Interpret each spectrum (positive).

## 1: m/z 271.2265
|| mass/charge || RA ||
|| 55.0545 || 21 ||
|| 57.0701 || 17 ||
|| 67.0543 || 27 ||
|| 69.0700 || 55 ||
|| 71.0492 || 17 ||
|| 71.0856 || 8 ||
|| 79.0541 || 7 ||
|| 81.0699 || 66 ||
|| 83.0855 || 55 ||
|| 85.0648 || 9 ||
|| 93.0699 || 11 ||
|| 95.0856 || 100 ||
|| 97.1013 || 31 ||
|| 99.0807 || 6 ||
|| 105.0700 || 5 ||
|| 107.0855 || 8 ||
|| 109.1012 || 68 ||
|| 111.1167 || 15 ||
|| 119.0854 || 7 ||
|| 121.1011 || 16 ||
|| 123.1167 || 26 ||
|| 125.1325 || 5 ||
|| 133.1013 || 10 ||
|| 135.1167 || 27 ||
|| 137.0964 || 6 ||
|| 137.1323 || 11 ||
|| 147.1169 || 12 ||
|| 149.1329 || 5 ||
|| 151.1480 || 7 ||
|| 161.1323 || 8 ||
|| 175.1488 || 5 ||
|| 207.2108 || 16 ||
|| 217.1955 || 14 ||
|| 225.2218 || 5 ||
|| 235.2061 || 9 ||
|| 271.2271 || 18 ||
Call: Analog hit: FA 18:2;O | [M+H]+ | delta -26.0157 | -C2H2. (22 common, 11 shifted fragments) So [M+H]+ of C16H30O3. Suggests C2H2 fewer. The scaffold is a hypothesis. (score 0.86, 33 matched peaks). Retention 5.2 min.
Annotated peaks: m/z 271.2271 precursor; m/z 235.2061 C16H27O+ (loss of 2 H2O); m/z 217.1955 C16H25+ (loss of 3 H2O); m/z 149.1329 C11H17+; m/z 147.1169 C11H15+; m/z 137.1323 C10H17+; m/z 135.1167 C10H15+; m/z 133.1013 C10H13+; m/z 123.1167 C9H15+; m/z 119.0854 C9H11+; m/z 111.1167 C8H15+; m/z 109.1012 C8H13+; m/z 107.0855 C8H11+; m/z 105.0700 C8H9+; m/z 99.0807 C6H11O+; m/z 97.1013 C7H13+; m/z 95.0856 C7H11+; m/z 93.0699 C7H9+; m/z 85.0648 C5H9O+; m/z 83.0855 C6H11+; m/z 81.0699 C6H9+; m/z 79.0541 C6H7+; m/z 71.0856 C5H11+; m/z 71.0492 C4H7O+; m/z 69.0700 C5H9+; m/z 67.0543 C5H7+; m/z 57.0701 C4H9+; m/z 55.0545 C4H7+

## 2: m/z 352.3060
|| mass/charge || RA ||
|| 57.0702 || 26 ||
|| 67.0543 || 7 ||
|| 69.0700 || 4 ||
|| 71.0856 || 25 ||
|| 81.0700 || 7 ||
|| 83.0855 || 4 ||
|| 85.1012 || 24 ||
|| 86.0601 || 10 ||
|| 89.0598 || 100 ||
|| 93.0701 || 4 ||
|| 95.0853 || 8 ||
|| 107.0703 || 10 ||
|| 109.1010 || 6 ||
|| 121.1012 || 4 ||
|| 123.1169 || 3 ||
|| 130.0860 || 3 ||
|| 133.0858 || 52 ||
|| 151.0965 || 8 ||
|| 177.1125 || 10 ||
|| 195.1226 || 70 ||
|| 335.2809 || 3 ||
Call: C18H42NO5+; most likely C18H38O5 as [M+NH4]+. No structure assigned. Likely class: Organooxygen compounds. Retention 5.3 min.
Possible structures for C18H38O5 [M+NH4]+ (probability): 2-[2-[2-(2-decoxyethoxy)ethoxy]ethoxy]ethanol, CCCCCCCCCCOCCOCCOCCOCCO 0.44; 2-[2-[2-[2-(8-methylnonoxy)ethoxy]ethoxy]ethoxy]ethanol, CC(C)CCCCCCCOCCOCCOCCOCCO 0.04; not listed 0.52
Annotated peaks: m/z 195.1226 C8H19O5+; m/z 151.0965 C6H15O4+; m/z 109.1010 C8H13+; m/z 107.0703 C4H11O3+; m/z 95.0853 C7H11+; m/z 85.1012 C6H13+; m/z 83.0855 C6H11+; m/z 81.0700 C6H9+; m/z 71.0856 C5H11+; m/z 67.0543 C5H7+; m/z 57.0702 C4H9+

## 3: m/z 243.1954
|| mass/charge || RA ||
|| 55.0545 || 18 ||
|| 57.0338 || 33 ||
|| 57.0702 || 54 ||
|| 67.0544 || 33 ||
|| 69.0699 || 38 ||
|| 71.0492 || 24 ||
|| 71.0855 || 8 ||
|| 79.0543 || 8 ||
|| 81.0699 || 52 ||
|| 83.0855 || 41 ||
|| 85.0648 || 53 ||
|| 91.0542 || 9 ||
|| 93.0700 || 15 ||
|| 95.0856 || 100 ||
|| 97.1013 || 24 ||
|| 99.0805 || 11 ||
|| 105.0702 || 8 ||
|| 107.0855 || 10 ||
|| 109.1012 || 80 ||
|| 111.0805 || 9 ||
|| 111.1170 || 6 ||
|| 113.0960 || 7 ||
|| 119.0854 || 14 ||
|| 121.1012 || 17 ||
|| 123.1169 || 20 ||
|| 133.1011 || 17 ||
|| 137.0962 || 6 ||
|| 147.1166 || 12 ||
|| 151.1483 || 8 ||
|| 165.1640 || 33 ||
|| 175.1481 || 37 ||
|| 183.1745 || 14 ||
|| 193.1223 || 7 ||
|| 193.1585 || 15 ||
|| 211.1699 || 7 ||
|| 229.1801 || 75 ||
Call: C14H27O3+; most likely C14H26O3 as [M+H]+. No structure assigned. Retention 5.0 min.
Possible structures for C14H26O3 [M+H]+ (probability): methyl 11-oxotridecanoate, CCC(=O)CCCCCCCCCC(=O)OC 0.14; not listed 0.86
Annotated peaks: m/z 229.1801 C13H25O3+ (loss of CH2); m/z 211.1699 C13H23O2+ (loss of CH4O); m/z 193.1585 C13H21O+ (loss of CH6O2); m/z 183.1745 C12H23O+ (loss of C2H4O2); m/z 175.1481 C13H19+ (loss of CH8O3); m/z 165.1640 C12H21+ (loss of C2H6O3); m/z 151.1483 C11H19+ (loss of C3H8O3); m/z 147.1166 C11H15+ (loss of C3H12O3); m/z 133.1011 C10H13+; m/z 123.1169 C9H15+; m/z 119.0854 C9H11+; m/z 113.0960 C7H13O+; m/z 111.1170 C8H15+; m/z 111.0805 C7H11O+; m/z 109.1012 C8H13+; m/z 107.0855 C8H11+; m/z 105.0702 C8H9+; m/z 99.0805 C6H11O+; m/z 97.1013 C7H13+; m/z 95.0856 C7H11+; m/z 93.0700 C7H9+; m/z 91.0542 C7H7+; m/z 85.0648 C5H9O+; m/z 83.0855 C6H11+; m/z 81.0699 C6H9+; m/z 79.0543 C6H7+; m/z 71.0855 C5H11+; m/z 71.0492 C4H7O+; m/z 69.0699 C5H9+; m/z 67.0544 C5H7+; m/z 57.0702 C4H9+; m/z 57.0338 C3H5O+; m/z 55.0545 C4H7+

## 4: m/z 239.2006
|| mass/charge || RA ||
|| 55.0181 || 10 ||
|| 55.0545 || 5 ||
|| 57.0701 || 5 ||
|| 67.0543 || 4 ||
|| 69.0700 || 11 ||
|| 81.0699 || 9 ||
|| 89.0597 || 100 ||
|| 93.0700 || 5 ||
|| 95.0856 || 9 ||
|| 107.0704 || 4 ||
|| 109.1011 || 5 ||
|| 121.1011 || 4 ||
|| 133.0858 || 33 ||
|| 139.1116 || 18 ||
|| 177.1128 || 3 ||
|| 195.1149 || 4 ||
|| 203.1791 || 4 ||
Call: C15H27O2+; most likely C15H26O2 as [M+H]+. No structure assigned. Retention 5.1 min.
Annotated peaks: m/z 203.1791 C15H23+ (loss of 2 H2O); m/z 139.1116 C9H15O+; m/z 109.1011 C8H13+; m/z 95.0856 C7H11+; m/z 93.0700 C7H9+; m/z 81.0699 C6H9+; m/z 69.0700 C5H9+; m/z 67.0543 C5H7+; m/z 57.0701 C4H9+; m/z 55.0545 C4H7+; m/z 55.0181 C3H3O+

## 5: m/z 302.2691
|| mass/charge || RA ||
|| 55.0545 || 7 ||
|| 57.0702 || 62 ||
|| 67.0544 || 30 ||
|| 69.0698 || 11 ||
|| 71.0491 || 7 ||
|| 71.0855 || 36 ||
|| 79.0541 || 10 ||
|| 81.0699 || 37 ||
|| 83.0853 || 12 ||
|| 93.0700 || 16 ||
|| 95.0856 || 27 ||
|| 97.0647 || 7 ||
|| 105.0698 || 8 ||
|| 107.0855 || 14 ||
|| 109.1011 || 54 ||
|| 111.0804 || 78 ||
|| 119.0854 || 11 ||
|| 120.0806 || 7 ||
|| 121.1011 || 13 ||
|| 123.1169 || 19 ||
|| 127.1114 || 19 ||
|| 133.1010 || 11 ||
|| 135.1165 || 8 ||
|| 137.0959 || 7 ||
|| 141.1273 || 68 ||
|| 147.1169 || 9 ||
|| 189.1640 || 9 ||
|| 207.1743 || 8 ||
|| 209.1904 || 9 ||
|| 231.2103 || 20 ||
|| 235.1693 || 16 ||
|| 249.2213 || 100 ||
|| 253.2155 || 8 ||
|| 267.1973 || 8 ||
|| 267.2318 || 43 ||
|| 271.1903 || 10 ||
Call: C17H36NO3+; most likely C17H32O3 as [M+NH4]+. No structure assigned. Retention 5.2 min.
Annotated peaks: m/z 267.2318 C17H31O2+ (loss of H2O + NH3); m/z 253.2155 C16H29O2+ (loss of CH7NO); m/z 249.2213 C17H29O+ (loss of 2 H2O + NH3); m/z 231.2103 C17H27+ (loss of H9NO3); m/z 209.1904 C14H25O+ (loss of C3H11NO2); m/z 207.1743 C14H23O+ (loss of C3H13NO2); m/z 189.1640 C14H21+; m/z 147.1169 C11H15+; m/z 141.1273 C9H17O+; m/z 137.0959 C9H13O+; m/z 135.1165 C10H15+; m/z 133.1010 C10H13+; m/z 127.1114 C8H15O+; m/z 123.1169 C9H15+; m/z 119.0854 C9H11+; m/z 111.0804 C7H11O+; m/z 109.1011 C8H13+; m/z 107.0855 C8H11+; m/z 105.0698 C8H9+; m/z 97.0647 C6H9O+; m/z 95.0856 C7H11+; m/z 93.0700 C7H9+; m/z 83.0853 C6H11+; m/z 81.0699 C6H9+; m/z 79.0541 C6H7+; m/z 71.0855 C5H11+; m/z 71.0491 C4H7O+; m/z 69.0698 C5H9+; m/z 67.0544 C5H7+; m/z 57.0702 C4H9+; m/z 55.0545 C4H7+

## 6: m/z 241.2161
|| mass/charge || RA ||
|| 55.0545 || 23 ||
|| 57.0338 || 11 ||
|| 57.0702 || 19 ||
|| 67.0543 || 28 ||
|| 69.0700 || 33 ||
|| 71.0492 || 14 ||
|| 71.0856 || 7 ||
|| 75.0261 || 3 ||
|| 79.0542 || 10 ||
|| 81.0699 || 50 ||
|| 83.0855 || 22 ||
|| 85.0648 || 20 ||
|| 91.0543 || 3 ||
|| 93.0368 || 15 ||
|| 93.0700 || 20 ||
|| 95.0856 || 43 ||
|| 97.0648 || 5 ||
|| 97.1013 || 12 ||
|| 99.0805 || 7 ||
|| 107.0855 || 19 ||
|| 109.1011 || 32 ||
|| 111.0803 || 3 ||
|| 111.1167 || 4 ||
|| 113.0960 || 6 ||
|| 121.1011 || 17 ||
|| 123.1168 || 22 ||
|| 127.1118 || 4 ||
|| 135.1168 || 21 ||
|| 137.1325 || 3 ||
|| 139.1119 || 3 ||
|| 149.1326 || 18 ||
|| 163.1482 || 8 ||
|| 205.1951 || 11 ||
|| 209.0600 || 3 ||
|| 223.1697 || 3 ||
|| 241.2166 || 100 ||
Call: The ion is C15H29O2+. Retention 5.2 min.
Annotated peaks: m/z 241.2166 precursor; m/z 205.1951 C15H25+ (loss of 2 H2O); m/z 163.1482 C12H19+ (loss of C3H10O2); m/z 139.1119 C9H15O+; m/z 137.1325 C10H17+; m/z 127.1118 C8H15O+; m/z 123.1168 C9H15+; m/z 113.0960 C7H13O+; m/z 111.1167 C8H15+; m/z 111.0803 C7H11O+; m/z 109.1011 C8H13+; m/z 107.0855 C8H11+; m/z 99.0805 C6H11O+; m/z 97.1013 C7H13+; m/z 97.0648 C6H9O+; m/z 95.0856 C7H11+; m/z 93.0700 C7H9+; m/z 91.0543 C7H7+; m/z 85.0648 C5H9O+; m/z 83.0855 C6H11+; m/z 81.0699 C6H9+; m/z 79.0542 C6H7+; m/z 71.0856 C5H11+; m/z 71.0492 C4H7O+; m/z 69.0700 C5H9+; m/z 67.0543 C5H7+; m/z 57.0702 C4H9+; m/z 57.0338 C3H5O+; m/z 55.0545 C4H7+

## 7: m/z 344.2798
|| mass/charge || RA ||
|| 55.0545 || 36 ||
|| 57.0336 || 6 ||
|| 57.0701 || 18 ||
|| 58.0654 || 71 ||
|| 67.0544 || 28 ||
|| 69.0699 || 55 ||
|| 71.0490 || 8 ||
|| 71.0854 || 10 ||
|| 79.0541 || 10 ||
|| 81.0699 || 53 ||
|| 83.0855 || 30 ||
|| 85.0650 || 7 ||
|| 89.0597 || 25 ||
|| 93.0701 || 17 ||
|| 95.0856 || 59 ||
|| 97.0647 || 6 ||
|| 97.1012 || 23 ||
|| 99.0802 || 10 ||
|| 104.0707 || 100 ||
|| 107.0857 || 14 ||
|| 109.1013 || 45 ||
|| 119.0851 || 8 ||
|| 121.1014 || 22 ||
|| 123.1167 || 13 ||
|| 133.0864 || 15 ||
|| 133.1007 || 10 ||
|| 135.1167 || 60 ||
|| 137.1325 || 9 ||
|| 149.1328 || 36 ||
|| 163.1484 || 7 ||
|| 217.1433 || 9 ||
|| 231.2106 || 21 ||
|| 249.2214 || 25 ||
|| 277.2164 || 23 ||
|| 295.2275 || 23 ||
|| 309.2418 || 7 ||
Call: The ion is C19H38NO4+. Retention 5.3 min.
Annotated peaks: m/z 309.2418 C19H33O3+ (loss of H2O + NH3); m/z 295.2275 C18H31O3+ (loss of CH7NO); m/z 277.2164 C18H29O2+ (loss of CH9NO2); m/z 249.2214 C17H29O+ (loss of C2H9NO3); m/z 231.2106 C17H27+; m/z 217.1433 C11H21O4+; m/z 163.1484 C12H19+; m/z 149.1328 C11H17+; m/z 137.1325 C10H17+; m/z 135.1167 C10H15+; m/z 133.1007 C10H13+; m/z 123.1167 C9H15+; m/z 119.0851 C9H11+; m/z 109.1013 C8H13+; m/z 107.0857 C8H11+; m/z 99.0802 C6H11O+; m/z 97.1012 C7H13+; m/z 97.0647 C6H9O+; m/z 95.0856 C7H11+; m/z 93.0701 C7H9+; m/z 85.0650 C5H9O+; m/z 83.0855 C6H11+; m/z 81.0699 C6H9+; m/z 79.0541 C6H7+; m/z 71.0854 C5H11+; m/z 71.0490 C4H7O+; m/z 69.0699 C5H9+; m/z 67.0544 C5H7+; m/z 57.0701 C4H9+; m/z 57.0336 C3H5O+; m/z 55.0545 C4H7+

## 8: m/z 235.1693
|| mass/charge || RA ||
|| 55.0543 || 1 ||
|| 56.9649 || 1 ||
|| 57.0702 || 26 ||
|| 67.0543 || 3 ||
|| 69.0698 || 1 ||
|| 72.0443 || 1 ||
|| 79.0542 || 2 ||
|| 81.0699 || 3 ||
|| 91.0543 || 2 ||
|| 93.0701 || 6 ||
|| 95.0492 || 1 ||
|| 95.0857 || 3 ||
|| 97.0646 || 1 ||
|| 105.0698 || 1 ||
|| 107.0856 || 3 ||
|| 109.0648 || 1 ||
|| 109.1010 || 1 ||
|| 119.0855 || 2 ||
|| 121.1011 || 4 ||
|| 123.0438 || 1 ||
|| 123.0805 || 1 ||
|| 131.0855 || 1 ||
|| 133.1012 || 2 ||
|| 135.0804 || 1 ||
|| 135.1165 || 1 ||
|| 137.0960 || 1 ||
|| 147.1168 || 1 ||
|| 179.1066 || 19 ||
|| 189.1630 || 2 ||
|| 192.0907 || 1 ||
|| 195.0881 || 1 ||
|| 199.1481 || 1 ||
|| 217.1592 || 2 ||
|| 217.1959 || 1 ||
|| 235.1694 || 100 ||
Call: The ion is C15H23O2+. Possibly an in-source product of scan 5. Retention 5.1 min.
Annotated peaks: m/z 235.1694 precursor; m/z 217.1592 C15H21O+ (loss of H2O); m/z 199.1481 C15H19+ (loss of 2 H2O); m/z 189.1630 C14H21+ (loss of CH2O2); m/z 179.1066 C11H15O2+ (loss of C4H8); m/z 147.1168 C11H15+ (loss of C4H8O2); m/z 137.0960 C9H13O+ (loss of C6H10O); m/z 133.1012 C10H13+; m/z 123.0438 C7H7O2+; m/z 119.0855 C9H11+; m/z 109.1010 C8H13+; m/z 107.0856 C8H11+; m/z 105.0698 C8H9+; m/z 95.0857 C7H11+; m/z 95.0492 C6H7O+; m/z 93.0701 C7H9+; m/z 91.0543 C7H7+; m/z 81.0699 C6H9+; m/z 79.0542 C6H7+; m/z 69.0698 C5H9+; m/z 67.0543 C5H7+; m/z 57.0702 C4H9+; m/z 55.0543 C4H7+

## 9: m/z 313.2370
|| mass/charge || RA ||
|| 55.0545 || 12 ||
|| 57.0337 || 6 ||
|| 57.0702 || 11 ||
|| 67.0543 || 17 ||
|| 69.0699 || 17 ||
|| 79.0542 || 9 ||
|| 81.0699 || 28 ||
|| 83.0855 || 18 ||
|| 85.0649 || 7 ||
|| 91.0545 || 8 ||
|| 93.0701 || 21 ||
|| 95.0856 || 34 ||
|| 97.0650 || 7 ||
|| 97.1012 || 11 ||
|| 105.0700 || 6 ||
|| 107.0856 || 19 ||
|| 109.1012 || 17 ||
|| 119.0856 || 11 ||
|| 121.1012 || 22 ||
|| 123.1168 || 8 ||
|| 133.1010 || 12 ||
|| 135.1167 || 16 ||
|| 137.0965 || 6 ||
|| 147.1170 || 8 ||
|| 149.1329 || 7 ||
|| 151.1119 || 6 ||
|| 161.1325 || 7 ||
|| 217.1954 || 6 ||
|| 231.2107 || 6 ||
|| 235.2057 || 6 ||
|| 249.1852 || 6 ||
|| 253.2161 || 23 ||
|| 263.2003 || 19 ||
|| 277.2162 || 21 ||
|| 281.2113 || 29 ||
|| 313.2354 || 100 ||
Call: The ion is C18H33O4+. Retention 5.4 min.
Annotated peaks: m/z 313.2354 precursor; m/z 281.2113 C17H29O3+ (loss of CH4O); m/z 277.2162 C18H29O2+ (loss of 2 H2O); m/z 263.2003 C17H27O2+ (loss of CH6O2); m/z 253.2161 C16H29O2+ (loss of C2H4O2); m/z 249.1852 C16H25O2+ (loss of C2H8O2); m/z 235.2057 C16H27O+ (loss of C2H6O3); m/z 231.2107 C17H27+ (loss of CH6O4); m/z 217.1954 C16H25+ (loss of C2H8O4); m/z 161.1325 C12H17+; m/z 151.1119 C10H15O+; m/z 149.1329 C11H17+; m/z 147.1170 C11H15+; m/z 137.0965 C9H13O+; m/z 135.1167 C10H15+; m/z 133.1010 C10H13+; m/z 123.1168 C9H15+; m/z 119.0856 C9H11+; m/z 109.1012 C8H13+; m/z 107.0856 C8H11+; m/z 105.0700 C8H9+; m/z 97.1012 C7H13+; m/z 97.0650 C6H9O+; m/z 95.0856 C7H11+; m/z 93.0701 C7H9+; m/z 91.0545 C7H7+; m/z 85.0649 C5H9O+; m/z 83.0855 C6H11+; m/z 81.0699 C6H9+; m/z 79.0542 C6H7+; m/z 69.0699 C5H9+; m/z 67.0543 C5H7+; m/z 57.0702 C4H9+; m/z 57.0337 C3H5O+; m/z 55.0545 C4H7+

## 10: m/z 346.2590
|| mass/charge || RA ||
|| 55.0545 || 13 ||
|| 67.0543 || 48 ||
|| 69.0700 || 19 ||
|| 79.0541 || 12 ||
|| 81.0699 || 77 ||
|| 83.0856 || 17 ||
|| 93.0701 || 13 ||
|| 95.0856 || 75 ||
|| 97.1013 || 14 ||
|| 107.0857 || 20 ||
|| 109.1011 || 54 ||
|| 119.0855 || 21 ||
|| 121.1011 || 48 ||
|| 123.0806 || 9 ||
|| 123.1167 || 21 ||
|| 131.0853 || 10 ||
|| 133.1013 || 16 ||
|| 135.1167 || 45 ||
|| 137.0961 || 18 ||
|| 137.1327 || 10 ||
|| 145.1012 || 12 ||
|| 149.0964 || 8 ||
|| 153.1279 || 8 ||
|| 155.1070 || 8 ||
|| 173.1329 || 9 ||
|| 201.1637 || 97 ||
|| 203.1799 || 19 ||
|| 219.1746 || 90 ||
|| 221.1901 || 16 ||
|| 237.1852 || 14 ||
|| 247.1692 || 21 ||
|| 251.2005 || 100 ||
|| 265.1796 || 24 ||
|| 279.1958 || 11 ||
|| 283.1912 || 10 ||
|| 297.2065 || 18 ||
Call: C18H36NO5+; most likely C18H32O5 as [M+NH4]+. No structure assigned. Retention 5.1 min.
Annotated peaks: m/z 297.2065 C17H29O4+ (loss of CH7NO); m/z 283.1912 C16H27O4+ (loss of C2H9NO); m/z 279.1958 C17H27O3+ (loss of CH9NO2); m/z 265.1796 C16H25O3+ (loss of C2H11NO2); m/z 251.2005 C16H27O2+ (loss of C2H9NO3); m/z 247.1692 C16H23O2+ (loss of C2H13NO3); m/z 237.1852 C15H25O2+; m/z 221.1901 C15H25O+; m/z 219.1746 C15H23O+; m/z 203.1799 C15H23+; m/z 201.1637 C15H21+; m/z 173.1329 C13H17+; m/z 155.1070 C9H15O2+; m/z 153.1279 C10H17O+; m/z 149.0964 C10H13O+; m/z 145.1012 C11H13+; m/z 137.1327 C10H17+; m/z 137.0961 C9H13O+; m/z 135.1167 C10H15+; m/z 133.1013 C10H13+; m/z 131.0853 C10H11+; m/z 123.1167 C9H15+; m/z 123.0806 C8H11O+; m/z 119.0855 C9H11+; m/z 109.1011 C8H13+; m/z 107.0857 C8H11+; m/z 97.1013 C7H13+; m/z 95.0856 C7H11+; m/z 93.0701 C7H9+; m/z 83.0856 C6H11+; m/z 81.0699 C6H9+; m/z 79.0541 C6H7+; m/z 69.0700 C5H9+; m/z 67.0543 C5H7+; m/z 55.0545 C4H7+

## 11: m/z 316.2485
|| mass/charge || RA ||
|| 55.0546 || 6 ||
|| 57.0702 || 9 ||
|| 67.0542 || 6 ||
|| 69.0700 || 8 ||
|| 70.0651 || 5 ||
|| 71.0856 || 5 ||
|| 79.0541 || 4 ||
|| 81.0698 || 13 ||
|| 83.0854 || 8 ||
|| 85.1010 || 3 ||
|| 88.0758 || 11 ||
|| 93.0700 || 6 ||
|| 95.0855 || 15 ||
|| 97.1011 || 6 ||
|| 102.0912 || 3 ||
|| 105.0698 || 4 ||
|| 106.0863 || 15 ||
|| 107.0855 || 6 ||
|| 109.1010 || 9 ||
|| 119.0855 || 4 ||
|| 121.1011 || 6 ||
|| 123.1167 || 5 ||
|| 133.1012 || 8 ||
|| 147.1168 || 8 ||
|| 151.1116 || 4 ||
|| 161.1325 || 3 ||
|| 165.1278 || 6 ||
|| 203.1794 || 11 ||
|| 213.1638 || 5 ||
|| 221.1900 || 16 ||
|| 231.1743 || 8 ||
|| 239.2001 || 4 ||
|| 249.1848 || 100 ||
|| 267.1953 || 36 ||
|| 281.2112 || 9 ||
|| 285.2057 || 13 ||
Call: C17H34NO4+; most likely C17H30O4 as [M+NH4]+. No structure assigned. Retention 5.4 min.
Annotated peaks: m/z 285.2057 C16H29O4+ (loss of CH5N); m/z 281.2112 C17H29O3+ (loss of H2O + NH3); m/z 267.1953 C16H27O3+ (loss of CH7NO); m/z 249.1848 C16H25O2+ (loss of CH9NO2); m/z 231.1743 C16H23O+ (loss of CH11NO3); m/z 221.1900 C15H25O+ (loss of C2H9NO3); m/z 213.1638 C16H21+; m/z 203.1794 C15H23+; m/z 165.1278 C11H17O+; m/z 151.1116 C10H15O+; m/z 147.1168 C11H15+; m/z 133.1012 C10H13+; m/z 123.1167 C9H15+; m/z 109.1010 C8H13+; m/z 107.0855 C8H11+; m/z 97.1011 C7H13+; m/z 95.0855 C7H11+; m/z 93.0700 C7H9+; m/z 83.0854 C6H11+; m/z 81.0698 C6H9+; m/z 71.0856 C5H11+; m/z 69.0700 C5H9+; m/z 67.0542 C5H7+; m/z 57.0702 C4H9+; m/z 55.0546 C4H7+

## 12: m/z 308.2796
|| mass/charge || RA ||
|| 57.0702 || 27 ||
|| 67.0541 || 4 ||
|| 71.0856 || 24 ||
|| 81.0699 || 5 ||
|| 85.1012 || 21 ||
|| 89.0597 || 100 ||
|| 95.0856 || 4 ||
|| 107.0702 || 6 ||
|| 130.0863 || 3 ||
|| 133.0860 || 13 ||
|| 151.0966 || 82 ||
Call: C16H38NO4+; most likely C16H34O4 as [M+NH4]+. No structure assigned. Likely class: Organooxygen compounds. Retention 5.3 min.
Possible structures for C16H34O4 [M+NH4]+ (probability): 2-[2-(2-decoxyethoxy)ethoxy]ethanol, CCCCCCCCCCOCCOCCOCCO 0.49; 2-[2-[2-(8-methylnonoxy)ethoxy]ethoxy]ethanol, CC(C)CCCCCCCOCCOCCOCCO 0.14; 2-[2-[2-(3-methylnonoxy)ethoxy]ethoxy]ethanol, CCCCCCC(C)CCOCCOCCOCCO 0.06; 2-[2-[2-(7-methylnonoxy)ethoxy]ethoxy]ethanol, CCC(C)CCCCCCOCCOCCOCCO 0.04; not listed 0.27
Annotated peaks: m/z 151.0966 C6H15O4+; m/z 107.0702 C4H11O3+; m/z 85.1012 C6H13+; m/z 81.0699 C6H9+; m/z 71.0856 C5H11+; m/z 57.0702 C4H9+

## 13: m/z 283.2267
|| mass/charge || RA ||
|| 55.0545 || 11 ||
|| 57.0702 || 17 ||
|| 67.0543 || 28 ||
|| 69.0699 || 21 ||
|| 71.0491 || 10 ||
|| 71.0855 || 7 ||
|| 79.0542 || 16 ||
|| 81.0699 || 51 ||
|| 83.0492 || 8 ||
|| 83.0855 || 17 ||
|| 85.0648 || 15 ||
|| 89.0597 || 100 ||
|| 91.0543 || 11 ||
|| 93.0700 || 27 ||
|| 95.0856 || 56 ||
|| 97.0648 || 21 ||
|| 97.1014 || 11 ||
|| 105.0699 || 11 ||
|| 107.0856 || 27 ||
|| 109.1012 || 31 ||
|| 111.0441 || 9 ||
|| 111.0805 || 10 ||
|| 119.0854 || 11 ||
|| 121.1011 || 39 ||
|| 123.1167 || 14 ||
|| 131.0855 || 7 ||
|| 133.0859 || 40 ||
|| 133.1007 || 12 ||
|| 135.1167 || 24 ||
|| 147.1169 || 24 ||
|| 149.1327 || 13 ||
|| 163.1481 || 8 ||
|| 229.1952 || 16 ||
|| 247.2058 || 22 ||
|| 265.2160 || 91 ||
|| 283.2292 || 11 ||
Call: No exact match. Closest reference: 8-hydroxy-8-(3-octyloxiran-2-yl)octanoic acid, CCCCCCCCC1OC1C(O)CCCCCCC(=O)O ([M+H-H2O]+ 297.2424), shifted by -14.0157 (-CH2). (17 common, 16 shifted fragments) That gives C17H31O3+. The formula is firmer than the structure. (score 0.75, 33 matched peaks). Retention 5.3 min.
Annotated peaks: m/z 283.2292 precursor; m/z 265.2160 C17H29O2+ (loss of H2O); m/z 247.2058 C17H27O+ (loss of 2 H2O); m/z 229.1952 C17H25+ (loss of 3 H2O); m/z 149.1327 C11H17+; m/z 147.1169 C11H15+; m/z 135.1167 C10H15+; m/z 133.1007 C10H13+; m/z 131.0855 C10H11+; m/z 123.1167 C9H15+; m/z 119.0854 C9H11+; m/z 111.0805 C7H11O+; m/z 109.1012 C8H13+; m/z 107.0856 C8H11+; m/z 105.0699 C8H9+; m/z 97.1014 C7H13+; m/z 97.0648 C6H9O+; m/z 95.0856 C7H11+; m/z 93.0700 C7H9+; m/z 91.0543 C7H7+; m/z 85.0648 C5H9O+; m/z 83.0855 C6H11+; m/z 83.0492 C5H7O+; m/z 81.0699 C6H9+; m/z 79.0542 C6H7+; m/z 71.0855 C5H11+; m/z 71.0491 C4H7O+; m/z 69.0699 C5H9+; m/z 67.0543 C5H7+; m/z 57.0702 C4H9+; m/z 55.0545 C4H7+

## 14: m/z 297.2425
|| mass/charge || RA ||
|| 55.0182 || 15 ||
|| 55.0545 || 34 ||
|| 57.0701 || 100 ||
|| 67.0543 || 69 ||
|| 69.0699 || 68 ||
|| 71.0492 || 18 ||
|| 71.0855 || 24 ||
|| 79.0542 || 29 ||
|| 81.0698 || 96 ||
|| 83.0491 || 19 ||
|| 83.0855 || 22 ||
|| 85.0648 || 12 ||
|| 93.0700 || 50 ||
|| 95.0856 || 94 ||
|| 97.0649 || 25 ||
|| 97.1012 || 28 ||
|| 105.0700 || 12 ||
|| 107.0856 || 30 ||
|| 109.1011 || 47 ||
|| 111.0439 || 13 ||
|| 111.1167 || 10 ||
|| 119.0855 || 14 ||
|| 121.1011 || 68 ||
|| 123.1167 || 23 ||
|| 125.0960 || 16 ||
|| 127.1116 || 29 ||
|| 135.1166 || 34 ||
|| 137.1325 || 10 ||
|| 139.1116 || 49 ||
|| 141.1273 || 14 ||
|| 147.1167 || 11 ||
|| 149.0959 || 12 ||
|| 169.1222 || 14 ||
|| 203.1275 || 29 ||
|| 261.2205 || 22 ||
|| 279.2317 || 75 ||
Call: The ion is C18H33O3+. Retention 5.2 min.
Annotated peaks: m/z 279.2317 C18H31O2+ (loss of H2O); m/z 261.2205 C18H29O+ (loss of 2 H2O); m/z 169.1222 C10H17O2+; m/z 149.0959 C10H13O+; m/z 147.1167 C11H15+; m/z 141.1273 C9H17O+; m/z 139.1116 C9H15O+; m/z 137.1325 C10H17+; m/z 135.1166 C10H15+; m/z 127.1116 C8H15O+; m/z 125.0960 C8H13O+; m/z 123.1167 C9H15+; m/z 119.0855 C9H11+; m/z 111.1167 C8H15+; m/z 111.0439 C6H7O2+; m/z 109.1011 C8H13+; m/z 107.0856 C8H11+; m/z 105.0700 C8H9+; m/z 97.1012 C7H13+; m/z 97.0649 C6H9O+; m/z 95.0856 C7H11+; m/z 93.0700 C7H9+; m/z 85.0648 C5H9O+; m/z 83.0855 C6H11+; m/z 83.0491 C5H7O+; m/z 81.0698 C6H9+; m/z 79.0542 C6H7+; m/z 71.0855 C5H11+; m/z 71.0492 C4H7O+; m/z 69.0699 C5H9+; m/z 67.0543 C5H7+; m/z 57.0701 C4H9+; m/z 55.0545 C4H7+; m/z 55.0182 C3H3O+

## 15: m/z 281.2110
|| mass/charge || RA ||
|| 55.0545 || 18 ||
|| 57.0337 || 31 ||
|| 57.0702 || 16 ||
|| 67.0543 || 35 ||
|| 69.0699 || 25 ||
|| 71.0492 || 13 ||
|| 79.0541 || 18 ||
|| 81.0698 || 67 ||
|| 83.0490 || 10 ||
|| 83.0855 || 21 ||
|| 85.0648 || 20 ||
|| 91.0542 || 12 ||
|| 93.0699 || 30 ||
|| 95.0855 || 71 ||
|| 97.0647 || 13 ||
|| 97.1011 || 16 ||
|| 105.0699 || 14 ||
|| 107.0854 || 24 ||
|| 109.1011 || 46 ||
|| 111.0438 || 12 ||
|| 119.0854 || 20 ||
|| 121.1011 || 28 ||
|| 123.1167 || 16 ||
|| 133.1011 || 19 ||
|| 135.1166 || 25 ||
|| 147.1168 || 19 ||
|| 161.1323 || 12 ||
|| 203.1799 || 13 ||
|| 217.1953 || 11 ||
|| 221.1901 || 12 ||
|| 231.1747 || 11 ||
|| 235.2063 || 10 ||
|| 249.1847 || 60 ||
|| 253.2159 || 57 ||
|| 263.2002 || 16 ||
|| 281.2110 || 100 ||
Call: The ion is C17H29O3+. Retention 5.4 min.
Annotated peaks: m/z 281.2110 precursor; m/z 263.2002 C17H27O2+ (loss of H2O); m/z 253.2159 C16H29O2+ (loss of CO); m/z 249.1847 C16H25O2+ (loss of CH4O); m/z 235.2063 C16H27O+ (loss of CH2O2); m/z 231.1747 C16H23O+ (loss of CH6O2); m/z 221.1901 C15H25O+ (loss of C2H4O2); m/z 217.1953 C16H25+ (loss of CH2O2 + H2O); m/z 203.1799 C15H23+ (loss of C2H6O3); m/z 161.1323 C12H17+; m/z 147.1168 C11H15+; m/z 135.1166 C10H15+; m/z 133.1011 C10H13+; m/z 123.1167 C9H15+; m/z 119.0854 C9H11+; m/z 111.0438 C6H7O2+; m/z 109.1011 C8H13+; m/z 107.0854 C8H11+; m/z 105.0699 C8H9+; m/z 97.1011 C7H13+; m/z 97.0647 C6H9O+; m/z 95.0855 C7H11+; m/z 93.0699 C7H9+; m/z 91.0542 C7H7+; m/z 85.0648 C5H9O+; m/z 83.0855 C6H11+; m/z 83.0490 C5H7O+; m/z 81.0698 C6H9+; m/z 79.0541 C6H7+; m/z 71.0492 C4H7O+; m/z 69.0699 C5H9+; m/z 67.0543 C5H7+; m/z 57.0702 C4H9+; m/z 57.0337 C3H5O+; m/z 55.0545 C4H7+

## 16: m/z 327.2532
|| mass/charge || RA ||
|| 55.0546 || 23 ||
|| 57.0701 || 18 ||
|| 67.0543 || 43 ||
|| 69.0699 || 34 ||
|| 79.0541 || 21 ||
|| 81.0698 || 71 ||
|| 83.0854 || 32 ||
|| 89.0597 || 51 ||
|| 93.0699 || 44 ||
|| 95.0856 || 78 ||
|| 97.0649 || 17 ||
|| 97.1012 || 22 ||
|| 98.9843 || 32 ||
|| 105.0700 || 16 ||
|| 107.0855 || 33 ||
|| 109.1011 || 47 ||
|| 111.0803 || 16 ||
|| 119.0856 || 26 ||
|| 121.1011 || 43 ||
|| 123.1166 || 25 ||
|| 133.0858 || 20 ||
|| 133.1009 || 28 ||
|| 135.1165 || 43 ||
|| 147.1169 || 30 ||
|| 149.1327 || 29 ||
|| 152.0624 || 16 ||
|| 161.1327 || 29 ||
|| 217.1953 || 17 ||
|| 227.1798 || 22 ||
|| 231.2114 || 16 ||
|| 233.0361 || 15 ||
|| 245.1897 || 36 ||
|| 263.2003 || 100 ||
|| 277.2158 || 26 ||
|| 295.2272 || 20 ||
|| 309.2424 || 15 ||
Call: The ion is C19H35O4+. Retention 5.4 min.
Possible structures for C19H34O4 [M+H]+ (probability): dimethyl heptadec-2-enedioate, COC(=O)C=CCCCCCCCCCCCCCC(=O)OC 0.34; Avocadyne Acetate, C#CCCCCCCCCCCCC(O)CC(O)COC(C)=O 0.10; not listed 0.56
Annotated peaks: m/z 309.2424 C19H33O3+ (loss of H2O); m/z 295.2272 C18H31O3+ (loss of CH4O); m/z 277.2158 C18H29O2+ (loss of CH6O2); m/z 263.2003 C17H27O2+ (loss of C2H8O2); m/z 245.1897 C17H25O+ (loss of C2H10O3); m/z 231.2114 C17H27+ (loss of C2H8O4); m/z 227.1798 C17H23+; m/z 217.1953 C16H25+; m/z 161.1327 C12H17+; m/z 149.1327 C11H17+; m/z 147.1169 C11H15+; m/z 135.1165 C10H15+; m/z 133.1009 C10H13+; m/z 123.1166 C9H15+; m/z 119.0856 C9H11+; m/z 111.0803 C7H11O+; m/z 109.1011 C8H13+; m/z 107.0855 C8H11+; m/z 105.0700 C8H9+; m/z 97.1012 C7H13+; m/z 97.0649 C6H9O+; m/z 95.0856 C7H11+; m/z 93.0699 C7H9+; m/z 83.0854 C6H11+; m/z 81.0698 C6H9+; m/z 79.0541 C6H7+; m/z 69.0699 C5H9+; m/z 67.0543 C5H7+; m/z 57.0701 C4H9+; m/z 55.0546 C4H7+

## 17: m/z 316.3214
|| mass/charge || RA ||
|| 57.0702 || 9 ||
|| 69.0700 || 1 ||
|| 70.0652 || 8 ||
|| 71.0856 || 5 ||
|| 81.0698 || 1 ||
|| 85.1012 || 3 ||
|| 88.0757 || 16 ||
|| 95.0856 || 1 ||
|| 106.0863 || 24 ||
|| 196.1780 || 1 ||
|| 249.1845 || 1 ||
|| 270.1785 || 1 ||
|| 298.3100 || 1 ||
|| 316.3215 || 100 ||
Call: The ion is C19H42NO2+. Retention 5.2 min.
Annotated peaks: m/z 316.3215 precursor; m/z 95.0856 C7H11+; m/z 85.1012 C6H13+; m/z 71.0856 C5H11+; m/z 57.0702 C4H9+

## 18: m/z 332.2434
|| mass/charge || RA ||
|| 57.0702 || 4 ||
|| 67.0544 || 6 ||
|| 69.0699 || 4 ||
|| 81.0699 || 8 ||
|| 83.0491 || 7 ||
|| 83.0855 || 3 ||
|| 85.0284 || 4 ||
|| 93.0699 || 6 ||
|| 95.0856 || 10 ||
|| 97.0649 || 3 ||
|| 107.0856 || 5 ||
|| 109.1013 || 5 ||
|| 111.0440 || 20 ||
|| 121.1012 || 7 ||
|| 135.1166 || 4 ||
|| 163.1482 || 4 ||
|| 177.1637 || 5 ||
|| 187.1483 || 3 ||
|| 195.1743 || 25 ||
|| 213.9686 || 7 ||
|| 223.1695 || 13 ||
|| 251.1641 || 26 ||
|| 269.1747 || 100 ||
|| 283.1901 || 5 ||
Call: C17H34NO5+; most likely C17H30O5 as [M+NH4]+. No structure assigned. Retention 5.2 min.
Annotated peaks: m/z 283.1901 C16H27O4+ (loss of CH7NO); m/z 269.1747 C15H25O4+ (loss of C2H9NO); m/z 251.1641 C15H23O3+ (loss of C2H11NO2); m/z 223.1695 C14H23O2+; m/z 195.1743 C13H23O+; m/z 177.1637 C13H21+; m/z 111.0440 C6H7O2+; m/z 109.1013 C8H13+; m/z 107.0856 C8H11+; m/z 95.0856 C7H11+; m/z 93.0699 C7H9+; m/z 83.0491 C5H7O+; m/z 81.0699 C6H9+; m/z 67.0544 C5H7+; m/z 57.0702 C4H9+

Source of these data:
Source given for the study: community of bacterial strains
Mass spectrometer: Q Exactive Plus
Preparation in this study: Strains grown in marine broth 14 days at 25 C, ethyl acetate extraction, C18 SPE cleanup, Hypersil GOLD C18 column, Q Exactive Plus, positive mode data-dependent MS/MS.
Setting: sponge inner cup
Extract: ethyl acetate
Material: bacterial culture ethyl acetate extract
Method: Q Exactive Plus, C18, positive mode
Medium: marine broth
Title: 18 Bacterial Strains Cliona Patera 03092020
